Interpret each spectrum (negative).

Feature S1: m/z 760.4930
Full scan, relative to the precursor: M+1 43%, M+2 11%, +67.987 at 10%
78.959:4 <O3P->
97.108:4
213.186:13 <C13H25O2->
221.271:5
245.823:5
257.228:17 <C19H29->
279.233:100 <C18H31O2->
294.910:5
301.217:48 <C20H29O2->
406.723:6
409.668:5
616.522:5
688.773:5
Assignment: [M-H]- of PE 38:7, C43H72NO8P. Retention time: 9.8 min. Collision energy 30.

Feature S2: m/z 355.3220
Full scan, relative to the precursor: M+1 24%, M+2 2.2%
309.316:65 <C21H41O- (CH2O2 lost)>
312.053:1
327.984:1
337.312:2
355.322:100 <C22H43O3- precursor>
Assignment: Composition C22H43O3-; not identified further. Retention time: 9.9 min. Collision energy 30.

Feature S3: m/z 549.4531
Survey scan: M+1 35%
171.102:10 <C9H15O3->
249.185:4
253.217:8 <C16H29O2->
255.233:100 <C16H31O2->
267.197:9 <C16H27O3->
269.212:15 <C16H29O3->
275.202:24 <C18H27O2->
279.233:11 <C18H31O2->
281.249:19 <C18H33O2->
284.865:4
293.212:57 <C18H29O3->
311.223:11 <C18H31O4->
376.009:4
549.454:7 <C34H61O5- precursor>
Assignment: Composition C34H61O5-; not identified further. Retention time: 9.9 min. Collision energy 30.

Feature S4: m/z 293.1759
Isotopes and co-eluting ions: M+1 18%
192.115:4
218.095:2
220.147:42 <C14H20O2-•>
221.155:100 <C14H21O2- (C3H4O2 lost)>
236.105:64 <C13H16O4-•>
293.179:1 <C17H25O4- precursor>
Assignment: Formula only (level 4): ion C17H25O4-; adduct uncertain. Retention time: 10.0 min. Collision energy 30.

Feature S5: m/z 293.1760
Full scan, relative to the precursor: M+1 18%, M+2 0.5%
192.116:5
218.095:2
220.147:49 <C14H20O2-•>
221.155:100 <C14H21O2- (C3H4O2 lost)>
236.105:64 <C13H16O4-•>
Assignment: Level 4: C17H25O4-. Retention time: 9.9 min. Collision energy 30.

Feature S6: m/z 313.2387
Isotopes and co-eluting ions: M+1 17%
75.008:29 <C2H3O3->
89.104:7
129.092:15 <C7H13O2- (C11H20O2 lost)>
183.139:44 <C11H19O2- (C7H14O2 lost)>
201.113:57 <C10H17O4- (C8H16 lost)>
255.233:16 <C16H31O2- (C2H2O2 lost)>
274.858:8
277.218:10 <C18H29O2- (2 H2O lost)>
295.228:25 <C18H31O3- (H2O lost)>
313.239:100 <C18H33O4- precursor>
Assignment: Composition C18H33O4-; not identified further. Retention time: 9.9 min. Collision energy 30.

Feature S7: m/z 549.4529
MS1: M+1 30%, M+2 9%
124.034:7
165.852:8
184.034:7
255.233:100 <C16H31O2->
267.197:41 <C16H27O3->
269.212:11 <C16H29O3->
275.202:23 <C18H27O2->
279.234:10 <C18H31O2->
281.248:32 <C18H33O2->
293.212:64 <C18H29O3->
311.223:19 <C18H31O4->
406.924:8
549.450:9 <C34H61O5- precursor>
Assignment: Composition C34H61O5-; not identified further. Retention time: 10.0 min. Collision energy 30.

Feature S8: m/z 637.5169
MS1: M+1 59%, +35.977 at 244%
127.051:27 <C5H7N2O2->
145.062:28 <C5H9N2O3->
181.787:4
194.039:5
255.233:19 <C16H31O2->
283.263:5
337.286:11 <C20H37N2O2->
355.297:9 <C20H39N2O3->
381.278:7
382.919:5
407.302:5
410.917:4
619.504:7 <C37H67N2O5- (H2O lost)>
637.516:100 <C37H69N2O6- precursor>
Assignment: Likely formula C37H70N2O6 ([M-H]-, ion C37H69N2O6-). Retention time: 10.0 min. Collision energy 30.
Chance of each structure for C37H70N2O6 [M-H]-: CCCCCCCCCCCCCCCC(=O)OCCCCCCCCCCCCCCCC(=O)NC(CCC(N)=O)C(=O)O (in silico) (9%); CCCCCCCCCCCCCCCC(=O)OC(CCCCCCCC)CCCCCCC(=O)NC(CCC(N)=O)C(=O)O (in silico) (9%); CCCCCCCCCCCCCCCC(=O)OC(CCCCCCCCCCCCC)CC(=O)NC(CCC(N)=O)C(=O)O (in silico) (3%); something else (79%)

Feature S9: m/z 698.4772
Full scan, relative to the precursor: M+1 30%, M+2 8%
140.011:3
155.110:2
196.038:2
200.955:2
241.217:44 <C15H29O2->
263.201:2
277.217:100 <C18H29O2->
279.234:3
438.262:4
464.496:2
525.330:2
597.437:2
597.820:2
698.479:2 <C38H69NO8P- precursor>
Assignment: PE 15:0_18:3, C38H70NO8P, [M-H]-; phosphatidylethanolamine by its class-specific fragments. Retention time: 10.0 min. Collision energy 30.

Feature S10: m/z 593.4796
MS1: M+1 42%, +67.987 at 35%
80.947:8
214.231:10
255.232:11
281.249:59 <C18H33O2->
283.265:14 <C18H35O2->
309.208:11 <C18H29O4->
311.223:100 <C18H31O4->
329.233:23 <C18H33O5->
394.790:9
409.767:11
499.744:9
Assignment: Composition C36H65O6-; not identified further. Retention time: 10.0 min. Collision energy 30.

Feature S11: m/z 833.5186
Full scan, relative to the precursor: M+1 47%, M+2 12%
78.959:5 <O3P->
152.996:18 <C3H6O5P->
223.001:15 <C6H8O7P->
241.012:56 <C6H10O8P->
255.233:74 <C16H31O2->
279.233:68 <C18H31O2->
297.038:11 <C9H14O9P->
315.049:3 <C9H16O10P->
391.226:26 <C19H36O6P->
415.227:4
553.279:24 <C25H46O11P->
571.289:4 <C25H48O12P->
577.278:6 <C27H46O11P->
833.519:100 <C43H78O13P- precursor>
Assignment: Level 3: PI 16:0_18:2 | C43H79O13P | [M-H]-. Retention time: 10.0 min. Collision energy 30.

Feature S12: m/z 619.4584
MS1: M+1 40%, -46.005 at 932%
171.102:3
179.167:1
180.983:1
193.123:4
202.835:2
211.134:2
275.202:3
279.233:100 <C18H31O2->
293.212:21 <C18H29O3->
311.223:28 <C18H31O4->
365.027:2
500.170:1
573.452:12 <C36H61O5- (CH2O2 lost)>
588.607:1
Assignment: Composition C37H63O7-; not identified further. Another ion of the same compound would help confirm this. Retention time: 9.9 min. Collision energy 30.

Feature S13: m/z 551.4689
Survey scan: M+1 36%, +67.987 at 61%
195.139:4
253.217:13 <C16H29O2->
255.233:100 <C16H31O2->
256.237:5
269.213:27 <C16H29O3->
277.217:7
281.249:34
285.077:8
287.223:5
295.228:67 <C18H31O3->
297.243:18 <C18H33O3->
313.238:11 <C18H33O4->
551.466:7 <C34H63O5- precursor>
Assignment: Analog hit: FAHFA with 2 chains, 30:0 in total | [M-H]- | delta +70.0419 | +C4H6O. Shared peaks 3, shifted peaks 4. So [M-H]- of C34H64O5. The formula is firmer than the structure. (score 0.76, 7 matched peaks). Retention time: 9.9 min. Collision energy 30.

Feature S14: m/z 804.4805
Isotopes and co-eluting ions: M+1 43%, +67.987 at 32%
140.012:3
196.038:2
277.217:100 <C18H29O2->
279.233:65 <C18H31O2->
474.264:2
476.278:4
736.493:7
Assignment: [M-H+HCOONa]- of PE 36:5, C41H72NO8P. Another ion of the same compound would help confirm this. Retention time: 9.9 min. Collision energy 30.

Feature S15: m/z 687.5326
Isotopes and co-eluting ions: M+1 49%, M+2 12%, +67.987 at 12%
112.985:5
127.051:40 <C5H7N2O2->
145.062:36 <C5H9N2O3->
255.233:5 <C16H31O2->
279.233:5 <C18H31O2->
281.249:39 <C18H33O2->
295.228:4 <C18H31O3->
343.276:5 <C22H35N2O->
361.286:9 <C22H37N2O2->
379.297:6 <C22H39N2O3->
405.277:20 <C23H37N2O4->
573.450:4
669.522:7 <C41H69N2O5- (H2O lost)>
687.532:100 <C41H71N2O6- precursor>
Assignment: Best ion formula, uncertain: C41H71N2O6-. Retention time: 10.0 min. Collision energy 30.

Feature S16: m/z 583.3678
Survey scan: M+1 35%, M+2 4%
79.957:2
80.965:1
108.062:1
116.063:1
141.832:1
145.992:1
178.064:1
193.117:1
221.258:1
296.155:1
367.358:33 <C24H47O2->
503.412:1
583.368:100 <C32H55O7S- precursor>
Assignment: Likely formula C32H56O7S ([M-H]-, ion C32H55O7S-). Retention time: 9.9 min. Collision energy 30.
Chance of each structure for C32H56O7S [M-H]-: CCCCCCCCCCCCCCCCCCCCCCCC(=O)OCCc1ccc(O)c(OS(=O)(=O)O)c1 (in silico) (11%); CCCCCCCCCCCCCCCCCCCCCCCC(=O)OCCc1ccc(OS(=O)(=O)O)c(O)c1 (in silico) (3%); something else (86%)

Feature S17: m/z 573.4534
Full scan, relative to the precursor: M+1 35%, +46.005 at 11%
171.103:4 <C9H15O3->
193.123:2
211.134:2
275.202:5 <C18H27O2->
279.233:100 <C18H31O2->
281.249:1
293.212:22 <C18H29O3->
311.223:25 <C18H31O4->
573.451:4 <C36H61O5- precursor>
Assignment: Composition C36H61O5-; not identified further. Class: Fatty Acyls. Retention time: 9.9 min. Collision energy 30.

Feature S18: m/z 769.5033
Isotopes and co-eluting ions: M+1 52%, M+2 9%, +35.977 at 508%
87.867:3
152.996:5 <C3H6O5P->
157.871:3
166.094:3
277.217:19 <C18H29O2->
279.233:100 <C18H31O2->
281.249:9 <C18H33O2->
301.081:3
408.891:3
508.877:3
515.573:3
648.192:3
702.951:3
769.503:11 <C42H74O10P- precursor>
Assignment: [M-H]- of PG 18:2_18:2, C42H75O10P (rule-based lipid annotation). Chain lengths come from the fragments; sn-positions and double-bond positions are open. Retention time: 9.8 min. Collision energy 30.

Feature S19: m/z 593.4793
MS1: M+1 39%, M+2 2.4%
96.977:4
171.103:13 <C9H15O3->
173.202:5
186.148:4
211.133:6
281.249:56 <C18H33O2->
283.265:8 <C18H35O2->
291.197:10 <C18H27O3->
293.212:11 <C18H29O3->
309.207:7 <C18H29O4->
311.223:100 <C18H31O4->
329.233:19 <C18H33O5->
438.511:4
593.480:11 <C36H65O6- precursor>
Assignment: Composition C36H65O6-; not identified further. Retention time: 9.8 min. Collision energy 30.

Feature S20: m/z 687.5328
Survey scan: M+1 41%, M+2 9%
109.041:3 <C5H5N2O->
127.051:33 <C5H7N2O2->
128.035:3 <C5H6NO3->
145.062:30 <C5H9N2O3->
279.233:3 <C18H31O2->
281.249:28 <C18H33O2->
317.260:4 <C20H33N2O->
361.286:5 <C22H37N2O2->
379.297:5 <C22H39N2O3->
405.276:11 <C23H37N2O4->
407.291:2 <C23H39N2O4->
423.289:2
669.522:7 <C41H69N2O5- (H2O lost)>
687.532:100 <C41H71N2O6- precursor>
Assignment: Best ion formula, uncertain: C41H71N2O6-. Retention time: 9.9 min. Collision energy 30.

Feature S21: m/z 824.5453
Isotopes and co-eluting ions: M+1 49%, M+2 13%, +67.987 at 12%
168.043:3
224.069:2
277.218:100 <C18H29O2->
279.233:91 <C18H31O2->
502.295:3
504.310:4 <C25H47NO7P->
764.524:7 <C43H75NO8P- (C2H4O2 lost)>
Assignment: Lipid: PC 18:2_18:3 (C44H78NO8P, [M+HCOO]-). Chain lengths come from the fragments; sn-positions and double-bond positions are open. Retention time: 9.9 min. Collision energy 30.

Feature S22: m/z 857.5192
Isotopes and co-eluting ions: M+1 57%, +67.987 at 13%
125.884:21
204.822:20
239.896:23
241.011:53 <C6H10O8P->
277.217:32 <C18H29O2->
279.233:80 <C18H31O2->
281.249:36 <C18H33O2->
297.039:20 <C9H14O9P->
353.906:19
418.862:20
436.161:21
479.301:19 <C27H43O7->
577.278:21 <C27H46O11P->
857.515:100 <C45H78O13P- precursor>
Assignment: Lipid: PI 36:4 (C45H79O13P, [M-H]-). Sum composition; the individual chains are not resolved. Retention time: 9.9 min. Collision energy 30.

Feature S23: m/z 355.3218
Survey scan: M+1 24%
95.033:2
166.811:2
176.171:2
263.299:2
277.251:2
309.316:73 <C21H41O- (CH2O2 lost)>
355.322:100 <C22H43O3- precursor>
Assignment: Composition C22H43O3-; not identified further. Class: Fatty Acyls. Retention time: 10.0 min. Collision energy 30.

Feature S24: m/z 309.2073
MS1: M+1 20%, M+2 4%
122.006:25
134.851:29
137.097:81 <C9H13O- (C9H16O3 lost)>
139.113:36 <C9H15O- (C9H14O3 lost)>
152.084:75 <C9H12O2-•>
155.107:64 <C9H15O2- (C9H14O2 lost)>
171.103:59 <C9H15O3- (C9H14O lost)>
175.102:33
194.936:29
209.118:42 <C12H17O3- (C6H12O lost)>
209.155:94 <C13H21O2- (C5H8O2 lost)>
247.206:30 <C17H27O- (CH2O3 lost)>
291.197:100 <C18H27O3- (H2O lost)>
304.373:32
Assignment: Composition C18H29O4-; not identified further. Possibly formed in the source. Retention time: 10.0 min. Collision energy 30.

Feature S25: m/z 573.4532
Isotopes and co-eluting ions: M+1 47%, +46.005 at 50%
97.093:1
139.113:2
171.102:4
190.961:1
211.134:1
237.293:1
247.191:1
275.202:5 <C18H27O2->
279.233:100 <C18H31O2->
281.249:2
291.196:1
293.212:25 <C18H29O3->
311.223:26 <C18H31O4->
573.451:2 <C36H61O5- precursor>
Assignment: Composition C36H61O5-; not identified further. Class: Fatty Acyls. Retention time: 10.0 min. Collision energy 30.

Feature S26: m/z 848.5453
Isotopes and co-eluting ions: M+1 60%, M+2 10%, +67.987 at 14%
168.043:5 <C4H11NO4P->
169.117:3
203.180:6 <C15H23->
257.228:26 <C19H29->
277.217:5 <C18H29O2->
279.076:3
279.233:100 <C18H31O2->
281.248:3
301.217:70 <C20H29O2->
334.242:3
408.831:4
504.310:10 <C25H47NO7P->
643.257:4
788.522:6 <C45H75NO8P- (C2H4O2 lost)>
Assignment: Head-group and chain ions give phosphatidylcholine: PC 18:2_20:5, C46H78NO8P, [M+HCOO]-. Chain lengths come from the fragments; sn-positions and double-bond positions are open. Retention time: 9.9 min. Collision energy 30.

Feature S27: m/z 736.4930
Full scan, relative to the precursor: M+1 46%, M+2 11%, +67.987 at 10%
140.012:3
196.038:2
277.218:100 <C18H29O2->
279.233:65 <C18H31O2->
474.263:1
476.278:3
736.494:2 <C41H71NO8P- precursor>
Assignment: Fragments are those of a phosphatidylethanolamine. Mass fits PE 18:2_18:3, C41H72NO8P, as [M-H]-. Chain lengths come from the fragments; sn-positions and double-bond positions are open. Retention time: 9.9 min. Collision energy 30.

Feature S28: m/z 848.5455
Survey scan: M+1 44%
108.133:10
229.011:13 <C5H10O8P->
257.228:30 <C19H29->
277.219:17
279.233:100 <C18H31O2->
301.217:73 <C20H29O2->
407.746:14
423.460:13
Assignment: Likely formula C46H78NO8P ([M+HCOO]-, ion C47H79NO10P-). Retention time: 10.0 min. Collision energy 30.

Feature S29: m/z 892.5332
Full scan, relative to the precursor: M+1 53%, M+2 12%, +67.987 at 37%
112.986:100 <C2H2NaO4->
148.809:1
148.818:2
148.827:3
148.837:4
148.846:3
148.855:2
277.217:5 <C18H29O2->
279.233:4
764.527:1
854.717:1
Assignment: Composition C46H80NNaO12P-; not identified further. Another ion of the same compound would help confirm this. Retention time: 9.9 min. Collision energy 30.

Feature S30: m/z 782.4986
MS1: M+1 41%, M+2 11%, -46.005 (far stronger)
78.959:8 <O3P->
152.996:31 <C3H6O5P->
264.970:4
277.218:16 <C18H29O2->
279.233:100 <C18H31O2->
281.249:24 <C18H33O2->
415.226:20 <C21H36O6P->
417.242:5 <C21H38O6P->
433.237:13 <C21H38O7P->
435.252:6 <C21H40O7P->
671.433:5
695.464:6 <C39H68O8P- (C3H5NO2 lost)>
718.459:4
776.071:4
Assignment: Head-group and chain ions give phosphatidylserine: PS 18:2_18:2, C42H74NO10P, [M-H]-. Chain lengths come from the fragments; sn-positions and double-bond positions are open. Retention time: 9.9 min. Collision energy 30.

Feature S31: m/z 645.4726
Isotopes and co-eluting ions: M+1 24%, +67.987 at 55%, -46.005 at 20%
185.805:8
246.205:8
279.233:90 <C18H31O2->
281.249:29 <C18H33O2->
295.228:38 <C18H31O3->
297.244:100 <C18H33O3->
362.002:9
406.164:12
450.869:9
577.486:24 <C36H65O5- (CHNaO2 lost)>
599.465:31 <C36H64NaO5- (CH2O2 lost)>
Assignment: Composition C37H66NaO7-; not identified further. Another ion of the same compound would help confirm this. Retention time: 10.0 min. Collision energy 30.

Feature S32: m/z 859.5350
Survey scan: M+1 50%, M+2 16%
78.959:7 <O3P->
152.996:23 <C3H6O5P->
223.001:21 <C6H8O7P->
241.012:66 <C6H10O8P->
259.022:5 <C6H12O9P->
279.233:93 <C18H31O2->
281.249:92 <C18H33O2->
297.038:11 <C9H14O9P->
415.225:16 <C21H36O6P->
417.242:19 <C21H38O6P->
577.279:15 <C27H46O11P->
579.295:18 <C27H48O11P->
597.305:7 <C27H50O12P->
859.535:100 <C45H80O13P- precursor>
Assignment: PI 18:1_18:2, C45H81O13P, [M-H]-; phosphatidylinositol by its class-specific fragments. Retention time: 10.0 min. Collision energy 30.

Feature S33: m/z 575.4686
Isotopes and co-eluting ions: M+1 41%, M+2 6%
121.102:2
171.103:15 <C9H15O3->
201.113:2
275.202:12 <C18H27O2->
277.218:18 <C18H29O2->
279.233:100 <C18H31O2->
280.237:2
281.249:44 <C18H33O2->
293.212:21 <C18H29O3->
295.228:68 <C18H31O3->
297.243:2
311.223:5 <C18H31O4->
313.239:14 <C18H33O4->
575.468:3 <C36H63O5- precursor>
Assignment: Composition C36H63O5-; not identified further. Retention time: 9.8 min. Collision energy 30.

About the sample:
Sample origin: Helicoverpa armigera
Instrument: Thermo Fusion Tribrid Orbitrap
Method: negative mode
Time: mid response (12-24 h)
Medium: artificial diet
Treatment: artificial diet (control)
Material: whole larvae
Run details: sample source: Mid
Study: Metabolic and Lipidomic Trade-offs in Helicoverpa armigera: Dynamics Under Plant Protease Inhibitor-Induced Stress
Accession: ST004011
